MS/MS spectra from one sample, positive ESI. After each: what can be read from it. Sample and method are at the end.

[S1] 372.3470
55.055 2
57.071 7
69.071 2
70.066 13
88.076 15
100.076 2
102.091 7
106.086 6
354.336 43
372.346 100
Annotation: Ion formula C22H46NO3+; adduct and structure open. Confidence 0.99. It comes off at 5.6 min.
Fragment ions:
  m/z 55.055 C4H7+
  m/z 57.071 C4H9+
  m/z 69.071 C5H9+
  m/z 70.066 C4H8N+
  m/z 88.076 C4H10NO+
  m/z 100.076 C5H10NO+
  m/z 102.091 C5H12NO+
  m/z 106.086 C4H12NO2+
  m/z 354.336 C22H44NO2+ loss of H2O
  m/z 372.346 C22H46NO3+ (precursor)

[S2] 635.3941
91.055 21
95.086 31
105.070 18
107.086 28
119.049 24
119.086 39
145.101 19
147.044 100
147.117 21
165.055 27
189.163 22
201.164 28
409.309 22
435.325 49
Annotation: C39H55O7+; most likely C39H54O7 as [M+H]+. No structure assigned. Confidence 0.98. It comes off at 6.6 min.
Fragment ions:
  m/z 91.055 C7H7+
  m/z 95.086 C7H11+
  m/z 105.070 C8H9+
  m/z 107.086 C8H11+
  m/z 119.049 C8H7O+
  m/z 119.086 C9H11+
  m/z 145.101 C11H13+
  m/z 147.044 C9H7O2+
  m/z 147.117 C11H15+
  m/z 165.055 C9H9O3+
  m/z 189.163 C14H21+
  m/z 201.164 C15H21+
  m/z 435.325 C30H43O2+

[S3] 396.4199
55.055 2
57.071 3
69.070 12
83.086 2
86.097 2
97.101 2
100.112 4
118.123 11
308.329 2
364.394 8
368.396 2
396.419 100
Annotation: C26H54NO+; most likely C26H53NO as [M+H]+. No structure assigned. Confidence 0.71. It comes off at 8.0 min.
Fragment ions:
  m/z 55.055 C4H7+
  m/z 57.071 C4H9+
  m/z 69.070 C5H9+
  m/z 83.086 C6H11+
  m/z 86.097 C5H12N+
  m/z 97.101 C7H13+
  m/z 100.112 C6H14N+
  m/z 118.123 C6H16NO+
  m/z 364.394 C25H50N+ loss of CH4O
  m/z 396.419 C26H54NO+ (precursor)

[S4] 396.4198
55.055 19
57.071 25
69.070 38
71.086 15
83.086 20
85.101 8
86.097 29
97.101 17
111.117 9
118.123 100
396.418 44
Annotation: C26H54NO+; most likely C26H53NO as [M+H]+. No structure assigned. Likely class: Prenol lipids. Confidence 0.73. It comes off at 8.3 min.
Fragment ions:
  m/z 55.055 C4H7+
  m/z 57.071 C4H9+
  m/z 69.070 C5H9+
  m/z 71.086 C5H11+
  m/z 83.086 C6H11+
  m/z 85.101 C6H13+
  m/z 86.097 C5H12N+
  m/z 97.101 C7H13+
  m/z 111.117 C8H15+
  m/z 118.123 C6H16NO+
  m/z 396.418 C26H54NO+ (precursor)

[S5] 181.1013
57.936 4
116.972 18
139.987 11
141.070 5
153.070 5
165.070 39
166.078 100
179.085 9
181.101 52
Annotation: Ion formula C14H13+; adduct and structure open. Confidence 1.00. It comes off at 8.4 min.
Fragment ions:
  m/z 141.070 C11H9+ loss of C3H4
  m/z 153.070 C12H9+ loss of C2H4
  m/z 165.070 C13H9+ loss of CH4
  m/z 166.078 C13H10+•
  m/z 181.101 C14H13+ (precursor)

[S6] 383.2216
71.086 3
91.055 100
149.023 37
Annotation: C24H31O4+; most likely C24H30O4 as [M+H]+. No structure assigned. Likely class: Benzene and substituted derivatives. Confidence 0.99. It comes off at 8.4 min.
Ranked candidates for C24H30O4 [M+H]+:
  0.48 2-O-benzyl 1-O-nonyl benzene-1,2-dicarboxylate, CCCCCCCCCOC(=O)c1ccccc1C(=O)OCc1ccccc1
  0.06 2-O-benzyl 1-O-(7-methyloctyl) benzene-1,2-dicarboxylate, CC(C)CCCCCCOC(=O)c1ccccc1C(=O)OCc1ccccc1
  0.46 none of these
Fragment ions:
  m/z 91.055 C7H7+
  m/z 149.023 C8H5O3+

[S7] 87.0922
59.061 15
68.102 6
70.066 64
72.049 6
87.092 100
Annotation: C4H11N2+; most likely C4H10N2 as [M+H]+. No structure assigned. Confidence 0.94. It comes off at 8.6 min.
Ranked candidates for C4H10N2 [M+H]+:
  0.33 Piperazine, C1CNCCN1
  0.20 pyrrolidin-3-amine, NC1CCNC1
  0.47 none of these
Fragment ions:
  m/z 59.061 C2H7N2+ loss of C2H4
  m/z 70.066 C4H8N+ loss of NH3
  m/z 87.092 C4H11N2+ (precursor)

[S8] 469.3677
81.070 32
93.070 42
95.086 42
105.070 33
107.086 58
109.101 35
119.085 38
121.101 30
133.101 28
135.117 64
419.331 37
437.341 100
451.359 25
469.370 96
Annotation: Ion formula C31H49O3+; adduct and structure open. Confidence 1.00. It comes off at 8.7 min.
Fragment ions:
  m/z 81.070 C6H9+
  m/z 93.070 C7H9+
  m/z 95.086 C7H11+
  m/z 105.070 C8H9+
  m/z 107.086 C8H11+
  m/z 109.101 C8H13+
  m/z 119.085 C9H11+
  m/z 121.101 C9H13+
  m/z 133.101 C10H13+
  m/z 135.117 C10H15+
  m/z 419.331 C30H43O+ loss of CH6O2
  m/z 437.341 C30H45O2+ loss of CH4O
  m/z 451.359 C31H47O2+ loss of H2O
  m/z 469.370 C31H49O3+ (precursor)

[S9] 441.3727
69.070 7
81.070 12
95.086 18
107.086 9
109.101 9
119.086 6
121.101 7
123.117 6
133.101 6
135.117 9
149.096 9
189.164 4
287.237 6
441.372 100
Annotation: [M+H]+ of C30H48O2. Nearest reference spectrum 11-oxo-alpha-amyrin, CC1CCC2(C)CCC3(C)C(=CC(=O)C4C5(C)CCC(O)C(C)(C)C5CCC43C)C2C1C; the fit is partial, so an isomer is as likely. Class: Prenol lipids. It comes off at 8.9 min.
Fragment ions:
  m/z 69.070 C5H9+
  m/z 81.070 C6H9+
  m/z 95.086 C7H11+
  m/z 107.086 C8H11+
  m/z 109.101 C8H13+
  m/z 119.086 C9H11+
  m/z 121.101 C9H13+
  m/z 123.117 C9H15+
  m/z 133.101 C10H13+
  m/z 135.117 C10H15+
  m/z 149.096 C10H13O+
  m/z 189.164 C14H21+
  m/z 287.237 C20H31O+
  m/z 441.372 C30H49O2+ (precursor)

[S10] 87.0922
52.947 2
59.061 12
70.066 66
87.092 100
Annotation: C4H11N2+; most likely C4H10N2 as [M+H]+. No structure assigned. Confidence 0.95. It comes off at 9.1 min.
Ranked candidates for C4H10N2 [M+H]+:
  0.34 Piperazine, C1CNCCN1
  0.20 pyrrolidin-3-amine, NC1CCNC1
  0.46 none of these
Fragment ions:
  m/z 59.061 C2H7N2+ loss of C2H4
  m/z 70.066 C4H8N+ loss of NH3
  m/z 87.092 C4H11N2+ (precursor)

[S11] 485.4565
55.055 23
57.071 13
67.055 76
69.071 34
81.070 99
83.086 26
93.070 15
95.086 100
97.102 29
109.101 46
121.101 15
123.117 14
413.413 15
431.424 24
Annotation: C30H61O4+; most likely C30H60O4 as [M+H]+. No structure assigned. Confidence 0.98. It comes off at 9.3 min.
Ranked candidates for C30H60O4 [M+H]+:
  0.26 2-[1,2,2-tris(2-hydroxyethyl)cyclodocosyl]ethanol, OCCC1(CCO)CCCCCCCCCCCCCCCCCCCCC1(CCO)CCO
  0.05 [1,2,2-tris(hydroxymethyl)cyclohexacosyl]methanol, OCC1(CO)CCCCCCCCCCCCCCCCCCCCCCCCC1(CO)CO
  0.05 cyclotriacontane-1,1,2,2-tetrol, OC1(O)CCCCCCCCCCCCCCCCCCCCCCCCCCCCC1(O)O
  0.64 none of these
Fragment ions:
  m/z 55.055 C4H7+
  m/z 57.071 C4H9+
  m/z 67.055 C5H7+
  m/z 69.071 C5H9+
  m/z 81.070 C6H9+
  m/z 83.086 C6H11+
  m/z 93.070 C7H9+
  m/z 95.086 C7H11+
  m/z 97.102 C7H13+
  m/z 109.101 C8H13+
  m/z 121.101 C9H13+
  m/z 123.117 C9H15+
  m/z 413.413 C30H53+ loss of H8O4

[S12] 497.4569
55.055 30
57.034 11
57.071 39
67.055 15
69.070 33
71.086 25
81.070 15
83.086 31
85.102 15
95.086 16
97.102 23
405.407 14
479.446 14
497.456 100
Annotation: Ion formula C31H61O4+; adduct and structure open. Confidence 0.98. It comes off at 9.7 min.
Fragment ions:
  m/z 55.055 C4H7+
  m/z 57.034 C3H5O+
  m/z 57.071 C4H9+
  m/z 67.055 C5H7+
  m/z 69.070 C5H9+
  m/z 71.086 C5H11+
  m/z 81.070 C6H9+
  m/z 83.086 C6H11+
  m/z 85.102 C6H13+
  m/z 95.086 C7H11+
  m/z 97.102 C7H13+
  m/z 479.446 C31H59O3+ loss of H2O
  m/z 497.456 C31H61O4+ (precursor)

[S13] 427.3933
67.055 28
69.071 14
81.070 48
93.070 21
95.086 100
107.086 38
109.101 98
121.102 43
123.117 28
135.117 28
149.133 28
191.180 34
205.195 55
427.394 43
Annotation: Ion formula C30H51O+; adduct and structure open. This ion alone may not settle the call. Confidence 0.96. It comes off at 10.7 min.
Fragment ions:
  m/z 67.055 C5H7+
  m/z 69.071 C5H9+
  m/z 81.070 C6H9+
  m/z 93.070 C7H9+
  m/z 95.086 C7H11+
  m/z 107.086 C8H11+
  m/z 109.101 C8H13+
  m/z 121.102 C9H13+
  m/z 123.117 C9H15+
  m/z 135.117 C10H15+
  m/z 149.133 C11H17+
  m/z 191.180 C14H23+
  m/z 205.195 C15H25+
  m/z 427.394 C30H51O+ (precursor)

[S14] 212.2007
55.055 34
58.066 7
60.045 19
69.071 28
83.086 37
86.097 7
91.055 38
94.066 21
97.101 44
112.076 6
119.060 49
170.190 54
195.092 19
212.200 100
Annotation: Ion formula C13H26NO+; adduct and structure open. Confidence 1.00. It comes off at 12.1 min.
Ranked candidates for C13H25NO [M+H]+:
  0.13 N-[(E)-undec-2-enyl]acetamide, CCCCCCCCC=CCNC(C)=O
  0.87 none of these
Fragment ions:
  m/z 55.055 C4H7+
  m/z 58.066 C3H8N+
  m/z 60.045 C2H6NO+
  m/z 69.071 C5H9+
  m/z 83.086 C6H11+
  m/z 86.097 C5H12N+
  m/z 91.055 C7H7+
  m/z 94.066 C6H8N+
  m/z 97.101 C7H13+
  m/z 112.076 C6H10NO+
  m/z 170.190 C11H24N+ loss of C2H2O
  m/z 212.200 C13H26NO+ (precursor)

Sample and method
MS platform: Q Exactive Plus
Material: backyard soil
State: MO
Method: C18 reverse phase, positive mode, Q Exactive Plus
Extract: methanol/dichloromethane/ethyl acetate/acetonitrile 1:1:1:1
Setting: city: Blue Springs
Project: Universtiy of Oklahoma USA soils 2019
Repository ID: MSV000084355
